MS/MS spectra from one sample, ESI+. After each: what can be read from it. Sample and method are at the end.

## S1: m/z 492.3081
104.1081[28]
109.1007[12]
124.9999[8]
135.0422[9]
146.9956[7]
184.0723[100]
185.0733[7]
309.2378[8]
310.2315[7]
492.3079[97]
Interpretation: Lipid: LPC 16:2 (C24H46NO7P, [M+H]+). The chain is known only by its carbons and double bonds. Observed at 417 s.
Peak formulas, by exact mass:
- 492.3079 = precursor
- 184.0723 = C5H15NO4P+
- 124.9999 = C2H6O4P+
- 109.1007 = C8H13+

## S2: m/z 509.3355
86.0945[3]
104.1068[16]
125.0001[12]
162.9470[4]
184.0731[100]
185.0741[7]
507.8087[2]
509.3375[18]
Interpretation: The ion is C24H50N2O7P+. Observed at 435 s.
Ranked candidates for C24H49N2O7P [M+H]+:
- 0.14 CCCCCCCCCCCCCCCC(=O)NC(COP(=O)([O-])OCC[N+](C)(C)C)C(=O)O
- 0.86 none of these
Peak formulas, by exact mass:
- 509.3375 = precursor
- 184.0731 = C5H15NO4P+
- 125.0001 = C2H6O4P+
- 104.1068 = C5H14NO+

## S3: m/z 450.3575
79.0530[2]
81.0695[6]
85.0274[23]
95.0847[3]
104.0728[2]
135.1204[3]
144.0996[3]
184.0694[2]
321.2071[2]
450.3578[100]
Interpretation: The ion is C27H48NO4+. Observed at 493 s.
Peak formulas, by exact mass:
- 450.3578 = precursor
- 95.0847 = C7H11+
- 85.0274 = C4H5O2+
- 81.0695 = C6H9+

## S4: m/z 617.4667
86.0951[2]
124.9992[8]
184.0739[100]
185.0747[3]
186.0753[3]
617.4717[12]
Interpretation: [M+H]+ of SM 28:2;O2, C33H65N2O6P (rule-based lipid annotation). Observed at 540 s.
Peak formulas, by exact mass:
- 124.9992 = C2H6O4P+

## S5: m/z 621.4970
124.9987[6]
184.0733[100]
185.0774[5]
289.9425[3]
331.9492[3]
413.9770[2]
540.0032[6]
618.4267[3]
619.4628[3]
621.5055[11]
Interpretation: Level 3: SM 28:0;O2 | C33H69N2O6P | [M+H]+. Observed at 597 s.
Peak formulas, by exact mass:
- 184.0733 = C5H15NO4P+

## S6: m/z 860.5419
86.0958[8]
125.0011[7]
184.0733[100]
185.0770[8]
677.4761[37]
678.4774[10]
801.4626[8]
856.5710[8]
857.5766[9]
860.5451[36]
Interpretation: The ion is C46H80NNaO10P+. This ion alone may not settle the call. Observed at 612 s.
Peak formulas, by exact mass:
- 860.5451 = precursor
- 677.4761 = C43H65O6+
- 86.0958 = C5H12N+

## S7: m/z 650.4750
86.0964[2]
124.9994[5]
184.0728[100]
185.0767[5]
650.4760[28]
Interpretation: phosphatidylcholine; PC 26:0; C34H68NO8P; [M+H]+. Observed at 682 s.
Peak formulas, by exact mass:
- 650.4760 = precursor
- 184.0728 = C5H15NO4P+
- 124.9994 = C2H6O4P+

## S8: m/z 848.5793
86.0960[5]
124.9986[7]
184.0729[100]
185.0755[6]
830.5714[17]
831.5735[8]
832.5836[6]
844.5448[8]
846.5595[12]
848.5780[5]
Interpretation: Lipid PC 40:7;O (C48H82NO9P, [M+H]+); chains and positions are not fixed. Observed at 698 s.
Peak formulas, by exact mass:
- 848.5780 = precursor
- 184.0729 = C5H15NO4P+
- 124.9986 = C2H6O4P+
- 86.0960 = C5H12N+

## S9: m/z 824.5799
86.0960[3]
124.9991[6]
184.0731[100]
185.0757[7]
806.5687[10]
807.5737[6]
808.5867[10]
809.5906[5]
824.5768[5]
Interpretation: Lipid PC 38:5;O (C46H82NO9P, [M+H]+); chains and positions are not fixed. Observed at 733 s.
Peak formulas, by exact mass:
- 824.5768 = precursor
- 806.5687 = C46H81NO8P+ loss of H2O
- 184.0731 = C5H15NO4P+
- 124.9991 = C2H6O4P+

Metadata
Source: Homo sapiens
MS platform: maXis 4G
Preparation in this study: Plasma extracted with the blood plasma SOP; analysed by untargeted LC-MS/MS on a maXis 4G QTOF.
Material: blood plasma
Clinical group: healthy
Title: Nobel twin study blood plasma
